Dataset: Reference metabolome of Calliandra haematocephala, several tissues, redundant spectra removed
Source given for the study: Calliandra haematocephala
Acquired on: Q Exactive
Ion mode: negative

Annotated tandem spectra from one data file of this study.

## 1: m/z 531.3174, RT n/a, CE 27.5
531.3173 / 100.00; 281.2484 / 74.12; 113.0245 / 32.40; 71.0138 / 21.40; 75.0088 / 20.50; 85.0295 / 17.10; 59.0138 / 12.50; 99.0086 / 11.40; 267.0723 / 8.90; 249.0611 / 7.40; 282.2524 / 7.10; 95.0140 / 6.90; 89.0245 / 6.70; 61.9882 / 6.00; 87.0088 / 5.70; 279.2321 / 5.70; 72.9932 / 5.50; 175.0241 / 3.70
Peaks explained: 281.2484 C18H33O2-, 113.0245 C5H5O3-, 85.0295 C4H5O2-, 75.0088 C2H3O3-, 71.0138 C3H3O2-, 59.0138 C2H3O2-. C27H47O10-; most likely C27H48O10 as [M-H]-. No structure assigned. (p = 0.96).
Structure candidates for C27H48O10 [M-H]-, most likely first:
- CCCCCCCCC=CCCCCCCCC(=O)OCC(O)COC1OC(C(=O)O)C(O)C(O)C1O (in silico), p=0.08
- CCCCCCCCC=CCCCCCCCC(=O)OCC(CO)OC1OC(C(=O)O)C(O)C(O)C1O (in silico), p=0.05
- CCCCCCCCC=CCCCCCCCC(=O)OC(CO)COC1OC(C(=O)O)C(O)C(O)C1O (in silico), p=0.04
- not listed, p=0.83

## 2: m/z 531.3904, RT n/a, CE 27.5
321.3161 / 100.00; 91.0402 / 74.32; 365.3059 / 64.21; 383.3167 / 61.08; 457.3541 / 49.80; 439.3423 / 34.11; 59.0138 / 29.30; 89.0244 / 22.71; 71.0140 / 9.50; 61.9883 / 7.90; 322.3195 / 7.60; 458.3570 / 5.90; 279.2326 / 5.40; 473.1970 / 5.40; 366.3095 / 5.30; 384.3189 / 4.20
Composition C29H55O8-; not identified further. (p = 0.96)

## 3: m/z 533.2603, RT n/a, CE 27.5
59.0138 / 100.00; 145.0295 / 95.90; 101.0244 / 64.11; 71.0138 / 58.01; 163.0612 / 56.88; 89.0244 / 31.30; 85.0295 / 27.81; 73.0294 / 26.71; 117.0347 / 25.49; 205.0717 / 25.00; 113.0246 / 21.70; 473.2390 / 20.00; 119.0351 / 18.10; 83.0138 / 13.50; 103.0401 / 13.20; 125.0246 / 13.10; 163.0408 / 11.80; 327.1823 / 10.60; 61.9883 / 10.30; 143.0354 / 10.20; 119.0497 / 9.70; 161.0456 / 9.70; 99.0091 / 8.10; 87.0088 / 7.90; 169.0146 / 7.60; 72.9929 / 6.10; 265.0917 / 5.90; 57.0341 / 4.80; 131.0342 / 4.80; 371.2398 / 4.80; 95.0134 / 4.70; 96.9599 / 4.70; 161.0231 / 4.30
Fragments: 145.0295 C9H5O2-, 101.0244 C4H5O3-, 71.0138 C3H3O2-, 59.0138 C2H3O2-. Composition C25H41O12-; not identified further. (p = 0.99)

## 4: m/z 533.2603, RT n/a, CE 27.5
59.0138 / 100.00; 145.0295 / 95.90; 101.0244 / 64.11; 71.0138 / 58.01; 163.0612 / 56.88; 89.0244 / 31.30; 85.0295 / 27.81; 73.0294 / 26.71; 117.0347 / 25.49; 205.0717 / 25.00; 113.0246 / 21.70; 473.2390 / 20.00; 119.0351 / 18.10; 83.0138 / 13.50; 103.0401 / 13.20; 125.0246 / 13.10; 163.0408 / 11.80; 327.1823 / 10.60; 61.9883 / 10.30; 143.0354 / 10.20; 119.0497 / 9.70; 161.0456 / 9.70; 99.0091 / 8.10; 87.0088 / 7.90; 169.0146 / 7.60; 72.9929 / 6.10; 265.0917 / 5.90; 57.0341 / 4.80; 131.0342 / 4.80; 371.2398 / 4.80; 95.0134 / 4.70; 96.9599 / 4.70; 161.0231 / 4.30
Peaks explained: 145.0295 C9H5O2-, 59.0138 C2H3O2-. Composition C25H41O12-; not identified further. (p = 0.99)

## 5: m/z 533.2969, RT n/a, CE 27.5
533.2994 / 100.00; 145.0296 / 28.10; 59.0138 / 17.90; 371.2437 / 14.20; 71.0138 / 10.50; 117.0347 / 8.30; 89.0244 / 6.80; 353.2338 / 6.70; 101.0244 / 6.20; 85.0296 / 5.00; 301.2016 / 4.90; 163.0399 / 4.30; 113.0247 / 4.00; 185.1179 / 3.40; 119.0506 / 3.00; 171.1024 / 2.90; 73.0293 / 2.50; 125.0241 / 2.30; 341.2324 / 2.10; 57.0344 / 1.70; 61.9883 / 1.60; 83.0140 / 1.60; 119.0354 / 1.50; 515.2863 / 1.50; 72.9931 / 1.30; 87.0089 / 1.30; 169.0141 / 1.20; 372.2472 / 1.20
Main product ions: 145.0296 C9H5O2-, 59.0138 C2H3O2-. C26H45O11-; most likely C26H46O11 as [M-H]-. No structure assigned. (p = 0.98)

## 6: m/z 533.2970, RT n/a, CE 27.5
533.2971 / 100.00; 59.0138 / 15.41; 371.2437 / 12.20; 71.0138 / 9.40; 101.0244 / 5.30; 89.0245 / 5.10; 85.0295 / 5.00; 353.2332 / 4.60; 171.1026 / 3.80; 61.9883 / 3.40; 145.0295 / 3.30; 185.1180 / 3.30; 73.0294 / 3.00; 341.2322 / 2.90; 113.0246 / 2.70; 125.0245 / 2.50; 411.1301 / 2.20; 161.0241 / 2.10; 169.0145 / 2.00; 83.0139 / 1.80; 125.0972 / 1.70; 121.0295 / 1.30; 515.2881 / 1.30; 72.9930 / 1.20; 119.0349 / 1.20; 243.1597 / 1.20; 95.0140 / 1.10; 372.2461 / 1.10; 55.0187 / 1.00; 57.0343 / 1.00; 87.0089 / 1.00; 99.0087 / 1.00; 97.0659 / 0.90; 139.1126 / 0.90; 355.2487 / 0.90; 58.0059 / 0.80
Main product ions: 371.2437 C20H35O6-, 71.0138 C3H3O2-, 59.0138 C2H3O2-. Composition C26H45O11-; not identified further. (p = 0.99)

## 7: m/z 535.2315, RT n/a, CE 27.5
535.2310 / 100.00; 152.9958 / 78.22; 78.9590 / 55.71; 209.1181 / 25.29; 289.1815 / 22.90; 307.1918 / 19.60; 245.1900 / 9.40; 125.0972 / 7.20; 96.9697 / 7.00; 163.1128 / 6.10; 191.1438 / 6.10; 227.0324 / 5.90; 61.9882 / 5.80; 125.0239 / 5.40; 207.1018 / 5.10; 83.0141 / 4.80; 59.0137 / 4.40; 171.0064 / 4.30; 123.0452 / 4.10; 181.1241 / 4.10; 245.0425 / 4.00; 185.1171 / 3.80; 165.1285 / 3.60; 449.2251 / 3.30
Peaks explained: 152.9958 C3H6O5P-, 78.9590 O3P-. C24H40O11P-; most likely C24H41O11P as [M-H]-. No structure assigned. Class: Glycerophospholipids. (p = 0.97)

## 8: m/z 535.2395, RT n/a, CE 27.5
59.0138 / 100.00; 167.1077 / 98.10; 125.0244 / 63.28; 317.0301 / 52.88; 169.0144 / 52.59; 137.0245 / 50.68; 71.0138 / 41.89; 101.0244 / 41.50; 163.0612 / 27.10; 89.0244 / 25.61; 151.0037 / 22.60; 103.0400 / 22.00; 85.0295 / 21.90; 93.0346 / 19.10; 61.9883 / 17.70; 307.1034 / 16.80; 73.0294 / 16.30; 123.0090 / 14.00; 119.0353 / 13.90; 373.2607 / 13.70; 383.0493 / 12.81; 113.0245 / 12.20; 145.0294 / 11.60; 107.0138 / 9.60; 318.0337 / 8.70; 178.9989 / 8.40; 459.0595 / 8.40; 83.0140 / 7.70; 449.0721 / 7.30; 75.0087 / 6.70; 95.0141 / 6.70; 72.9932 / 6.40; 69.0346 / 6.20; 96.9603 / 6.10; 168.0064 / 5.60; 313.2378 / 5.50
Fragment formulas: 169.0144 C7H5O5-, 167.1077 C10H15O2-, 125.0244 C6H5O3-, 59.0138 C2H3O2-. Composition C24H39O13-; not identified further. (p = 1.00)
